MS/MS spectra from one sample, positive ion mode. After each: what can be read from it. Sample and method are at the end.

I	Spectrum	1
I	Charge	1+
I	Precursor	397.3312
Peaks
57.070 = 7% C4H9+
67.054 = 1% C5H7+
71.086 = 3% C5H11+
79.054 = 1% C6H7+
81.070 = 9% C6H9+
85.101 = 2% C6H13+
95.086 = 3% C7H11+
99.080 = 2% C6H11O+
109.101 = 2% C8H13+
127.112 = 12% C8H15O+
137.132 = 1% C10H17+
145.122 = 1% C8H17O2+
155.143 = 10% C10H19O+
225.185 = 1% C14H25O2+
253.216 = 1% C16H29O2+
397.331 = 100% C24H45O4+ (precursor)
-> The ion is C24H45O4+. Likely class: Fatty Acyls. Possibly formed in the source. Confidence 0.99. Elutes at 1100 s. Collision energy 23.

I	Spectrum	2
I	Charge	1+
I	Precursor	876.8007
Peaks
102.128 = 5% C6H16N+
202.078 = 14%
228.963 = 6%
575.504 = 9% C37H67O4+
576.507 = 6%
577.519 = 100% C37H69O4+
578.522 = 4%
579.532 = 11%
602.522 = 4%
603.534 = 57% C39H71O4+
-> Lipid: TG 52:2 (C55H102O6, [M+NH4]+). Elutes at 1101 s. Collision energy 23.

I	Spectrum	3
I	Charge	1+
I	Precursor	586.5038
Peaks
89.057 = 15%
89.060 = 66%
107.132 = 16%
133.086 = 100%
168.204 = 15%
177.070 = 13%
177.113 = 22%
228.969 = 22%
243.232 = 19% C15H31O2+
337.229 = 19%
369.301 = 22% C22H41O4+
397.332 = 68% C24H45O4+
425.364 = 60%
569.426 = 24%
-> Ion formula probably C34H68NO6+. Elutes at 1098 s. Collision energy 23.

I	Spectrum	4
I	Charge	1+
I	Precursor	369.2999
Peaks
57.070 = 14% C4H9+
67.054 = 1% C5H7+
71.085 = 1% C5H11+
81.070 = 7% C6H9+
99.081 = 3% C6H11O+
109.101 = 4% C8H13+
127.112 = 25% C8H15O+
145.122 = 1% C8H17O2+
155.143 = 1% C10H19O+
202.078 = 2%
225.186 = 2% C14H25O2+
228.964 = 1%
369.300 = 100% C22H41O4+ (precursor)
-> The ion is C22H41O4+. Likely class: Fatty Acyls. Confidence 1.00. Elutes at 1101 s. Collision energy 23.

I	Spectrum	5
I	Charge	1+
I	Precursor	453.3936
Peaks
57.070 = 3% C4H9+
71.085 = 4% C5H11+
75.890 = 1%
81.070 = 7% C6H9+
83.086 = 1% C6H11+
95.086 = 6% C7H11+
99.080 = 2% C6H11O+
109.101 = 3% C8H13+
127.112 = 4% C8H15O+
136.006 = 1%
153.908 = 1%
155.143 = 5% C10H19O+
176.120 = 2% C12H16O+•
183.174 = 4% C12H23O+
211.206 = 2% C14H27O+
214.230 = 1%
224.056 = 1%
233.762 = 1%
453.393 = 100% C28H53O4+ (precursor)
-> The ion is C28H53O4+. Possibly formed in the source. Confidence 0.94. Elutes at 1091 s. Collision energy 23.

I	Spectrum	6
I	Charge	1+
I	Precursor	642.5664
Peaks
76.938 = 23%
119.102 = 25%
133.065 = 25% C9H9O+
135.081 = 69% C9H11O+
168.991 = 27%
191.107 = 59% C12H15O2+
228.965 = 28%
232.011 = 30%
325.180 = 38%
395.332 = 23%
397.330 = 30% C24H45O4+
425.362 = 68% C26H49O4+
453.394 = 100% C28H53O4+
475.249 = 32%
481.114 = 26%
481.362 = 26%
481.426 = 87% C30H57O4+
-> Ion formula probably C38H76NO6+. Elutes at 1098 s. Collision energy 23.

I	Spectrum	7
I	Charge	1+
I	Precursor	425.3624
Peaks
53.936 = 1%
57.070 = 5% C4H9+
67.054 = 1% C5H7+
71.086 = 3% C5H11+
81.070 = 10% C6H9+
83.085 = 1% C6H11+
85.101 = 2% C6H13+
95.085 = 4% C7H11+
99.080 = 3% C6H11O+
109.101 = 2% C8H13+
127.112 = 5% C8H15O+
137.132 = 1% C10H17+
147.992 = 1%
155.143 = 9% C10H19O+
159.902 = 1%
183.174 = 4% C12H23O+
228.962 = 1%
253.217 = 1%
256.908 = 1%
310.986 = 1%
315.726 = 1%
357.799 = 1%
425.362 = 100% C26H49O4+ (precursor)
-> The ion is C26H49O4+. Possibly formed in the source. Confidence 1.00. Elutes at 1100 s. Collision energy 23.

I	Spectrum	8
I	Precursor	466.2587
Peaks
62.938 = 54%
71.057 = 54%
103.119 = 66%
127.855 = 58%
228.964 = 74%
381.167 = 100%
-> Unknown. Elutes at 1095 s. Collision energy 23.

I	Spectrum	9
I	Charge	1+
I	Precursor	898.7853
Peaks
263.238 = 7% C18H31O+
597.487 = 4% C39H65O4+
599.502 = 75% C39H67O4+
600.503 = 11%
601.517 = 100% C39H69O4+
602.520 = 5%
603.530 = 14%
881.757 = 5% C57H101O6+
-> Ion C57H104NO6+, likely [M+NH4]+ of C57H100O6; structure open. Likely class: Glycerolipids. Confidence 0.96. Elutes at 1091 s. Collision energy 23.

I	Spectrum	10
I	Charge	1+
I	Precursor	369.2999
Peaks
57.070 = 13% C4H9+
71.086 = 1% C5H11+
81.070 = 6% C6H9+
99.080 = 3% C6H11O+
109.101 = 4% C8H13+
127.112 = 26% C8H15O+
145.122 = 1% C8H17O2+
225.185 = 1% C14H25O2+
369.300 = 100% C22H41O4+ (precursor)
-> The ion is C22H41O4+. Likely class: Fatty Acyls. Possibly formed in the source. Confidence 1.00. Elutes at 1090 s. Collision energy 23.

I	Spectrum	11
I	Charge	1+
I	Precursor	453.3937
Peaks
50.995 = 1%
57.070 = 5% C4H9+
71.086 = 4% C5H11+
81.070 = 6% C6H9+
83.086 = 3% C6H11+
85.101 = 3% C6H13+
89.060 = 1%
95.086 = 3% C7H11+
99.081 = 2% C6H11O+
109.101 = 2% C8H13+
127.112 = 2% C8H15O+
137.133 = 1% C10H17+
155.143 = 6% C10H19O+
160.902 = 1%
164.047 = 1%
178.913 = 1%
183.175 = 3% C12H23O+
202.078 = 5%
211.206 = 2% C14H27O+
219.094 = 1%
228.958 = 2%
228.971 = 2%
304.911 = 1%
453.394 = 100% C28H53O4+ (precursor)
-> The ion is C28H53O4+. Possibly formed in the source. Confidence 0.94. Elutes at 1102 s. Collision energy 23.

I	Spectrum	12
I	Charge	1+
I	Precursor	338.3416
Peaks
56.938 = 1%
59.988 = 1%
71.085 = 1% C5H11+
81.070 = 1% C6H9+
83.086 = 2% C6H11+
135.117 = 1% C10H15+
141.999 = 1%
149.132 = 1% C11H17+
160.922 = 1%
198.185 = 1% C12H24NO+
228.965 = 2%
245.220 = 1%
254.248 = 1% C16H32NO+
256.263 = 2% C16H34NO+
303.305 = 6% C22H39+
321.315 = 10% C22H41O+
338.342 = 100% C22H44NO+ (precursor)
-> The ion is C22H44NO+. Confidence 0.99. Elutes at 1098 s. Collision energy 23.

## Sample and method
Species: Homo sapiens
Acquired on: Thermo Orbitrap Exploris 240
Time: 48 hours post infection
Treatment: mock infection
Material: cultured fibroblast cells
Strain: HFF-hTERT fibroblasts
This injection: infection status: Uninfected; sample source: Primary human fibroblast cells (HFF)
Study: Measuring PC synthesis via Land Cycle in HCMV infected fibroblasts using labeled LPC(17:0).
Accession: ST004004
